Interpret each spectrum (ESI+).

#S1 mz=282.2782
1. 95.0870		122 C7H11+
2. 96.0892		67
3. 110.1004		72
4. 184.0787		63
5. 214.9003		73
6. 214.9350		66
7. 252.2685		742 C17H34N+ (CH2O lost)
8. 252.9545		69
9. 253.2700		197
10. 262.2578		106
11. 264.2687		684 C18H34N+ (H2O lost)
12. 265.2564		113 C18H33O+ (NH3 lost)
13. 266.2761		69
14. 282.2776		999 precursor
Result: The ion is C18H36NO+. Possibly formed in the source. RT 5.4 min.

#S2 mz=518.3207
1. 104.0949		66
2. 104.1106		412
3. 105.1121		45
4. 142.9489		101
5. 146.9843		283 C4H4O4P+
6. 184.0741		999
7. 301.1484		48
8. 313.2700		256
9. 314.2664		95 C18H36NO3+
10. 337.2731		52
11. 459.2475		563 C21H41NaO7P+ (C3H9N lost)
12. 460.1561		66
13. 460.2415		137 C20H40NNaO7P+ (C4H10 lost)
14. 518.3226		135 precursor
Result: The ion is C24H50NNaO7P+. Class: Glycerophospholipids. RT 6.7 min.

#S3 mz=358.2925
1. 114.0579		206
2. 135.1181		57 C10H15+
3. 215.1795		56
4. 264.2666		374 C18H34N+ (C2H6O4 lost)
5. 265.2691		94
6. 266.2811		77
7. 276.2681		226 C19H34N+ (CH6O4 lost)
8. 294.2774		105 C19H36NO+ (CH2O2 + H2O lost)
9. 310.2732		999 C19H36NO2+ (CH4O2 lost)
10. 311.2747		164
11. 322.2741		411 C20H36NO2+ (2 H2O lost)
12. 323.2714		57
13. 340.2808		305
14. 341.2858		87
Result: The ion is C20H40NO4+. RT 5.7 min.

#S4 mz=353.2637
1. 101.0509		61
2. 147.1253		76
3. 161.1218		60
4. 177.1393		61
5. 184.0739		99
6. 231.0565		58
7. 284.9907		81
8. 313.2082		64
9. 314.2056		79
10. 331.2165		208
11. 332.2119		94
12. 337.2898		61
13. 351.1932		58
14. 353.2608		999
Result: No annotation. RT 7.1 min.

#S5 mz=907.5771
1. 184.0756		95
2. 198.0543		45
3. 216.0633		66 C5H15NO6P+
4. 282.2779		96 C18H36NO+
5. 313.2729		999 C19H37O3+
6. 314.2747		209
7. 315.2806		66
8. 393.2355		113
9. 436.2795		135
10. 437.2836		37
11. 454.2872		452
12. 455.2918		131
13. 496.3308		104
14. 518.3195		36
Result: The ion is C42H89N2O14P2+. Class: Glycerophospholipids. RT 5.9 min.

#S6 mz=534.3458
1. 147.1174		119 C11H15+
2. 159.1208		120 C9H19S+
3. 184.0754		173 C12H10NO+
4. 213.1662		107
5. 215.1800		109 C16H23+
6. 255.2072		129
7. 365.3176		311
8. 383.3286		955
9. 384.3300		379
10. 401.3391		693
11. 402.3419		260
12. 463.2840		999 C27H43O4S+ (H9NO3 lost)
13. 464.2894		272
14. 481.2990		131 C27H45O5S+ (2 H2O + NH3 lost)
Result: The ion is C27H52NO7S+. Class: Steroids and steroid derivatives. RT 5.5 min.

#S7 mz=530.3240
1. 104.1093		365
2. 117.0737		121
3. 133.1005		83 C10H13+
4. 146.9838		207 C4H4O4P+
5. 184.0740		356 C5H15NO4P+
6. 203.1780		98 C15H23+
7. 327.2913		353 C20H39O3+
8. 358.3159		273
9. 359.3050		84
10. 389.3027		999 C25H41O3+
11. 390.3116		193 C21H45NO3P+
12. 459.2455		83
13. 473.2630		902 C24H42O7P+ (C3H7N lost)
14. 474.2646		187
Result: The ion is C27H49NO7P+. Class: Glycerophospholipids. RT 6.1 min.

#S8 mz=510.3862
1. 102.0584		32
2. 104.1099		404
3. 109.1013		30
4. 124.9995		97 C2H6O4P+
5. 143.0153		27
6. 177.1122		27
7. 184.0737		999 C5H15NO4P+
8. 185.0806		41
9. 186.0763		36
10. 187.1448		28
11. 201.1596		26
12. 339.2869		140
13. 340.2951		28
14. 341.3138		45
Result: C26H57NO6P+; most likely C26H56NO6P as [M+H]+. No structure assigned. Class: Glycerophospholipids. RT 6.6 min.

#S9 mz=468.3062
1. 98.9887		77
2. 107.0900		40
3. 109.1048		40
4. 111.1113		41
5. 147.1166		49 C11H15+
6. 155.0145		95
7. 184.0724		109 C5H15NO4P+
8. 187.1474		39
9. 215.1828		85
10. 296.2923		142 C19H38NO+
11. 297.3021		46
12. 327.2868		999 C20H39O3+
13. 328.2877		235
14. 329.2948		52
Result: The ion is C22H47NO7P+. Class: Glycerophospholipids. RT 6.1 min.

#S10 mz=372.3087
1. 108.0850		78
2. 128.0740		118
3. 251.2638		73
4. 262.2556		82 C18H32N+
5. 278.2830		567 C19H36N+ (C2H6O4 lost)
6. 279.2778		127
7. 280.2969		72
8. 290.2831		306 C20H36N+ (CH6O4 lost)
9. 291.2883		94
10. 308.2932		289 C20H38NO+ (CH2O2 + H2O lost)
11. 324.2871		999 C20H38NO2+ (CH4O2 lost)
12. 325.2948		194
13. 336.2874		309 C21H38NO2+ (2 H2O lost)
14. 354.2945		355
Result: The ion is C21H42NO4+. RT 5.7 min.

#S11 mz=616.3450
1. 122.0631		98
2. 140.0716		96 C7H10NO2+
3. 152.0738		90
4. 170.0836		57 C8H12NO3+
5. 188.0930		595 C8H14NO4+
6. 189.0949		44
7. 206.1021		80 C8H16NO5+
8. 220.0380		109
9. 294.0727		74 C10H17NO7P+
10. 313.2717		999 C19H37O3+
11. 314.2754		194
12. 514.2870		112
13. 532.3010		148 C26H47NO8P+ (CH8O4 lost)
14. 533.3123		55 C23H50O11P+ (C4H5NO lost)
Result: C27H55NO12P+; most likely C27H54NO12P as [M+H]+. No structure assigned. RT 5.7 min.
Ranked candidates for C27H54NO12P [M+H]+: CCCCCCCCCCCCCCCC(=O)OCC(O)COP(=O)(O)OCCNCC1(O)OCC(O)C(O)C1O: 0.23 | CCCCCCCCCCCCCCCC(=O)OC(CO)COP(=O)(O)OCCNCC1(O)OCC(O)C(O)C1O: 0.09 | something else: 0.68

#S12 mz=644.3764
1. 122.0625		98
2. 140.0729		75
3. 152.0724		128 C8H10NO2+
4. 170.0819		78 C8H12NO3+
5. 188.0928		560 C8H14NO4+
6. 189.0960		47
7. 206.1031		110 C8H16NO5+
8. 220.0389		98
9. 294.0732		79 C10H17NO7P+
10. 341.3028		999 C21H41O3+
11. 342.3071		222
12. 542.3221		95
13. 560.3309		135 C28H51NO8P+ (CH8O4 lost)
14. 561.3317		45
Result: C29H59NO12P+; most likely C29H58NO12P as [M+H]+. No structure assigned. Class: Glycerophospholipids. RT 6.2 min.
Ranked candidates for C29H58NO12P [M+H]+: CCCCCCCCCCCCCCCCCC(=O)OCC(O)COP(=O)(O)OCCNCC1(O)OCC(O)C(O)C1O: 0.32 | CCCCCCCCCCCCCCCCCC(=O)OC(CO)COP(=O)(O)OCCNCC1(O)OCC(O)C(O)C1O: 0.17 | something else: 0.51

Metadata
Source given for the study: animalia
Instrument: maXis
Preparation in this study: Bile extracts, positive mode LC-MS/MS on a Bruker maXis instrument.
Material: bile
Method: positive mode LC-MS/MS, maXis
Data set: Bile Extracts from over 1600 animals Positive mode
Tags: Bile Acids, Animals, Bile Salts
